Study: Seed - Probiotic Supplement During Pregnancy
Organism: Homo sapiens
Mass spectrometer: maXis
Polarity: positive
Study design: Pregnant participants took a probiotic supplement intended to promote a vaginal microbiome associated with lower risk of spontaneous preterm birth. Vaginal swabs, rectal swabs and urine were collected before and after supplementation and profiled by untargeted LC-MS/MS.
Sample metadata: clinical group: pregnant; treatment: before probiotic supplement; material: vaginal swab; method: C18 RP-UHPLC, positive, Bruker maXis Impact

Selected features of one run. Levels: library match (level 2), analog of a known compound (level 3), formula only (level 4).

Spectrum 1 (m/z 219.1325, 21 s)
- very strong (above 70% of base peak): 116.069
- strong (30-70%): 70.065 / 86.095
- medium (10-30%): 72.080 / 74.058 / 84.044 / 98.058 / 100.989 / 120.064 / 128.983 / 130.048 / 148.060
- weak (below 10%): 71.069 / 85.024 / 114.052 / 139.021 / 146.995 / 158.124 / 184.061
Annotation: Likely formula C9H18N2O4 ([M+H]+, ion C9H19N2O4+). Likely class: Carboxylic acids and derivatives.
Peak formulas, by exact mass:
  m/z 148.060 C5H10NO4+ loss of C4H9N
  m/z 130.048 C5H8NO3+ loss of C4H11NO
  m/z 120.064 C4H10NO3+ loss of C5H9NO
  m/z 116.069 C5H10NO2+
  m/z 114.052 C5H8NO2+
  m/z 98.058 C5H8NO+
  m/z 86.095 C5H12N+
  m/z 84.044 C4H6NO+
  m/z 74.058 C3H8NO+
  m/z 72.080 C4H10N+
  m/z 70.065 C4H8N+

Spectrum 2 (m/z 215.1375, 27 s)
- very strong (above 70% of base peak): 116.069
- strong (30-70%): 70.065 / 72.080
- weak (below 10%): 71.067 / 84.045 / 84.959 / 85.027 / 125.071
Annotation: Likely formula C10H18N2O3 ([M+H]+, ion C10H19N2O3+). Likely class: Carboxylic acids and derivatives.
Peak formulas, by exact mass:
  m/z 125.071 C6H9N2O+ loss of C4H10O2
  m/z 116.069 C5H10NO2+ loss of C5H9NO
  m/z 85.027 C4H5O2+
  m/z 84.045 C4H6NO+
  m/z 72.080 C4H10N+
  m/z 70.065 C4H8N+

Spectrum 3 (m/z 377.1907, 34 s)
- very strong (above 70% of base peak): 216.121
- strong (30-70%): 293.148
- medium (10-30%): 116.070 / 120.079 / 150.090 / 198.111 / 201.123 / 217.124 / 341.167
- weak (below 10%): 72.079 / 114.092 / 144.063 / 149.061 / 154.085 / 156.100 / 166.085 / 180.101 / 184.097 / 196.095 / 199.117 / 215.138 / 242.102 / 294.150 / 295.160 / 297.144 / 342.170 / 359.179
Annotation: Likely formula C16H28N2O8 ([M+H]+, ion C16H29N2O8+). Likely class: Carboxylic acids and derivatives.
Candidates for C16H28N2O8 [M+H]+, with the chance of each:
  CC(C)C(NCC(=O)C(O)C(O)C(O)CO)C(=O)N1CCCC1C(=O)O (in silico): 0.14
  other: 0.86
Peak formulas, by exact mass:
  m/z 359.179 C16H27N2O7+ loss of H2O
  m/z 341.167 C16H25N2O6+ loss of 2 H2O
  m/z 297.144 C14H21N2O5+ loss of C2H8O3
  m/z 293.148 C15H21N2O4+ loss of CH8O4
  m/z 242.102 C11H16NO5+
  m/z 216.121 C10H18NO4+
  m/z 215.138 C10H19N2O3+
  m/z 201.123 C9H17N2O3+
  m/z 198.111 C10H16NO3+
  m/z 196.095 C10H14NO3+
  m/z 184.097 C9H14NO3+
  m/z 180.101 C10H14NO2+
  m/z 166.085 C9H12NO2+
  m/z 156.100 C8H14NO2+
  m/z 154.085 C8H12NO2+
  m/z 150.090 C9H12NO+
  m/z 144.063 C6H10NO3+
  m/z 120.079 C8H10N+
  m/z 116.070 C5H10NO2+
  m/z 72.079 C4H10N+

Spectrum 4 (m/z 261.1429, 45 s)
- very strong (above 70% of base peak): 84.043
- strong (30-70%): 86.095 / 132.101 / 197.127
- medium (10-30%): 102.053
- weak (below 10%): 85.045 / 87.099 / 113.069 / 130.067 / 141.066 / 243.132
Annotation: Likely formula C11H20N2O5 ([M+H]+, ion C11H21N2O5+). Likely class: Carboxylic acids and derivatives.
Candidates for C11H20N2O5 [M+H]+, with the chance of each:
  Glu-Leu, CC(C)CC(NC(=O)C(N)CCC(=O)O)C(=O)O: 0.50
  glutamylisoleucine, CCC(C)C(NC(=O)C(N)CCC(=O)O)C(=O)O: 0.04
  other: 0.46
Peak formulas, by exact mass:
  m/z 243.132 C11H19N2O4+ loss of H2O
  m/z 197.127 C10H17N2O2+ loss of CH2O2 + H2O
  m/z 141.066 C6H9N2O2+
  m/z 132.101 C6H14NO2+
  m/z 113.069 C5H9N2O+
  m/z 102.053 C4H8NO2+
  m/z 86.095 C5H12N+
  m/z 84.043 C4H6NO+

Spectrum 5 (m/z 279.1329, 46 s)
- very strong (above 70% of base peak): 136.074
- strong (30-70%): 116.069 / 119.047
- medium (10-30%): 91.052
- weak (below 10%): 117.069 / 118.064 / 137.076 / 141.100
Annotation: [M+H]+ of tyrosyl-proline (C14H18N2O4); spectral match. NC(Cc1ccc(O)cc1)C(=O)N1CCCC1C(=O)O. (Organic acids and derivatives > Carboxylic acids and derivatives).
Peak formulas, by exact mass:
  m/z 136.074 C8H10NO+ tyrosine immonium
  m/z 119.047 C8H7O+
  m/z 118.064 C8H8N+
  m/z 116.069 C5H10NO2+
  m/z 91.052 C7H7+ benzyl/tropylium

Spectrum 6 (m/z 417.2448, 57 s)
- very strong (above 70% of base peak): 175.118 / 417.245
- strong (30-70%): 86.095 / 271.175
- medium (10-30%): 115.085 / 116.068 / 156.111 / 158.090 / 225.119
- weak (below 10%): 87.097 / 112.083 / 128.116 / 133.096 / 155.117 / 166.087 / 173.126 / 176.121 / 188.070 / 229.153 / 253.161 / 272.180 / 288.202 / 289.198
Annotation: Likely formula C17H32N6O6 ([M+H]+, ion C17H33N6O6+). Likely class: Polypeptides.
Peak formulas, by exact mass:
  m/z 417.245 precursor
  m/z 288.202 C12H26N5O3+
  m/z 271.175 C12H23N4O3+
  m/z 229.153 C11H21N2O3+
  m/z 188.070 C11H10NO2+
  m/z 158.090 C6H12N3O2+
  m/z 156.111 C7H14N3O+
  m/z 155.117 C8H15N2O+
  m/z 133.096 C5H13N2O2+
  m/z 128.116 C6H14N3+
  m/z 115.085 C5H11N2O+
  m/z 86.095 C5H12N+

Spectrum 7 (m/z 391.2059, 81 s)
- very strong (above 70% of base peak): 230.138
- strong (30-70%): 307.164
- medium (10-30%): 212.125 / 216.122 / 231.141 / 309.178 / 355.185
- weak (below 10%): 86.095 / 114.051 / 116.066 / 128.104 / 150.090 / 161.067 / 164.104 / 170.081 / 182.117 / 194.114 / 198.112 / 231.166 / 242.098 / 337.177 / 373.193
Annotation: Likely formula C17H30N2O8 ([M+H]+, ion C17H31N2O8+). Likely class: Carboxylic acids and derivatives.
Candidates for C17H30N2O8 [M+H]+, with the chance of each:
  CC(C)CC(NCC(=O)C(O)C(O)C(O)CO)C(=O)N1CCCC1C(=O)O (in silico): 0.17
  CCC(C)C(NCC(=O)C(O)C(O)C(O)CO)C(=O)N1CCCC1C(=O)O (in silico): 0.03
  other: 0.80
Peak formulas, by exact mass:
  m/z 373.193 C17H29N2O7+ loss of H2O
  m/z 355.185 C17H27N2O6+ loss of 2 H2O
  m/z 309.178 C16H25N2O4+ loss of CH6O4
  m/z 307.164 C16H23N2O4+ loss of CH8O4
  m/z 242.098 C11H16NO5+
  m/z 231.166 C11H23N2O3+
  m/z 230.138 C11H20NO4+
  m/z 216.122 C10H18NO4+
  m/z 212.125 C11H18NO3+
  m/z 194.114 C11H16NO2+
  m/z 182.117 C10H16NO2+
  m/z 170.081 C8H12NO3+
  m/z 164.104 C10H14NO+
  m/z 150.090 C9H12NO+
  m/z 128.104 C7H14NO+
  m/z 86.095 C5H12N+

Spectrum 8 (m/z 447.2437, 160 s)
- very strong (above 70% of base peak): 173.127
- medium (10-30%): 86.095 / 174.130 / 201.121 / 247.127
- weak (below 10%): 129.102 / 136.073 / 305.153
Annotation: Likely formula C19H34N4O8 ([M+H]+, ion C19H35N4O8+).
Peak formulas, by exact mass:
  m/z 305.153 C14H25O7+
  m/z 247.127 C10H19N2O5+
  m/z 201.121 C9H17N2O3+
  m/z 173.127 C8H17N2O2+
  m/z 136.073 C8H10NO+
  m/z 129.102 C6H13N2O+
  m/z 86.095 C5H12N+

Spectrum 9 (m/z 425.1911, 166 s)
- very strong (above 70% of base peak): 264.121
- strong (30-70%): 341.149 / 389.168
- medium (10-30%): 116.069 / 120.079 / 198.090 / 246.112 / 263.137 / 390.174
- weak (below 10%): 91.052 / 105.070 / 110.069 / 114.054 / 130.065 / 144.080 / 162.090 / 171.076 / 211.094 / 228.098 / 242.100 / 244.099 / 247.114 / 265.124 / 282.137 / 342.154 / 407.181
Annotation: Likely formula C20H28N2O8 ([M+H]+, ion C20H29N2O8+). Likely class: Carboxylic acids and derivatives.
Candidates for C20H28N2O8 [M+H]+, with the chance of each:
  O=C(CNC(Cc1ccccc1)C(=O)N1CCCC1C(=O)O)C(O)C(O)C(O)CO (in silico): 0.19
  O=C(O)C1CCCN1C(=O)C(Cc1ccccc1)NCC1(O)OC(CO)C(O)C1O (in silico): 0.04
  other: 0.77
Peak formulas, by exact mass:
  m/z 407.181 C20H27N2O7+ loss of H2O
  m/z 389.168 C20H25N2O6+ loss of 2 H2O
  m/z 341.149 C19H21N2O4+ loss of CH8O4
  m/z 264.121 C14H18NO4+
  m/z 263.137 C14H19N2O3+
  m/z 244.099 C7H18NO8+
  m/z 242.100 C11H16NO5+
  m/z 228.098 C14H14NO2+
  m/z 211.094 C11H15O4+
  m/z 198.090 C13H12NO+
  m/z 171.076 C7H11N2O3+
  m/z 162.090 C10H12NO+
  m/z 144.080 C10H10N+
  m/z 130.065 C9H8N+
  m/z 120.079 C8H10N+
  m/z 116.069 C5H10NO2+
  m/z 114.054 C5H8NO2+
  m/z 105.070 C8H9+
  m/z 91.052 C7H7+

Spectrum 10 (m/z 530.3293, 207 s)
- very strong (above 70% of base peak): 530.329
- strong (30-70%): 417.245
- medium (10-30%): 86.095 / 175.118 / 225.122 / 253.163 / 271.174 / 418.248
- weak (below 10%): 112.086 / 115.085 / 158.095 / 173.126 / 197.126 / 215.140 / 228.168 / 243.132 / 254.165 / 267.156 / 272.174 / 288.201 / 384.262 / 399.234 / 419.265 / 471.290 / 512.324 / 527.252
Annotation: Likely formula C23H43N7O7 ([M+H]+, ion C23H44N7O7+).
Peak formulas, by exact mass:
  m/z 530.329 precursor
  m/z 471.290 C21H39N6O6+ loss of C2H5NO
  m/z 419.265 C22H35N4O4+
  m/z 384.262 C16H38N3O7+
  m/z 272.174 C16H22N3O+
  m/z 271.174 C12H23N4O3+
  m/z 228.168 C11H22N3O2+
  m/z 225.122 C11H17N2O3+
  m/z 215.140 C15H19O+
  m/z 197.126 C10H17N2O2+
  m/z 175.118 C6H15N4O2+
  m/z 173.126 C8H17N2O2+
  m/z 158.095 C11H12N+
  m/z 115.085 C5H11N2O+
  m/z 112.086 C5H10N3+
  m/z 86.095 C5H12N+

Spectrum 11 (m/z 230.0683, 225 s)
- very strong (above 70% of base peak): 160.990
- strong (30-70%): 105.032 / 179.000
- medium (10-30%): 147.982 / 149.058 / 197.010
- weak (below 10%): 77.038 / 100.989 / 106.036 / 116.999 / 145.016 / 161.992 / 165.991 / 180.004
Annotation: No annotation.

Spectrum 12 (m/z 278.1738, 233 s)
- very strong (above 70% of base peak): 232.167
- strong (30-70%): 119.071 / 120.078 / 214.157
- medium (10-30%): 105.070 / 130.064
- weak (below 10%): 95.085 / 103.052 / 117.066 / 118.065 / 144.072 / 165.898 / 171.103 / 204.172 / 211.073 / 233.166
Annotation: Likely formula C16H23NO3 ([M+H]+, ion C16H24NO3+). Likely class: Carboxylic acids and derivatives.
Candidates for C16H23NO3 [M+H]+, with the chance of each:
  CCCCCC(=O)CNC(Cc1ccccc1)C(=O)O (in silico): 0.18
  other: 0.82
Peak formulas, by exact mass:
  m/z 232.167 C15H22NO+ loss of CH2O2
  m/z 214.157 C15H20N+ loss of CH2O2 + H2O
  m/z 204.172 C14H22N+ loss of C2H2O3
  m/z 130.064 C9H8N+
  m/z 120.078 C8H10N+
  m/z 119.071 C5H11O3+
  m/z 118.065 C8H8N+
  m/z 105.070 C8H9+
  m/z 103.052 C8H7+
  m/z 95.085 C7H11+

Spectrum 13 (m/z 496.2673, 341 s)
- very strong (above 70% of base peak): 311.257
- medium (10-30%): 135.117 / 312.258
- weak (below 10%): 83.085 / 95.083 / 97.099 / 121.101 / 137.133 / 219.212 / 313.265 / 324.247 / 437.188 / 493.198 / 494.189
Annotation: The ion is C22H43NO9P+. Likely class: Glycerophospholipids.
Peak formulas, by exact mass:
  m/z 437.188 C19H34O9P+ loss of C3H9N
  m/z 324.247 C19H34NO3+
  m/z 311.257 C19H35O3+
  m/z 135.117 C10H15+
  m/z 121.101 C9H13+
  m/z 97.099 C7H13+
  m/z 95.083 C7H11+
  m/z 83.085 C6H11+
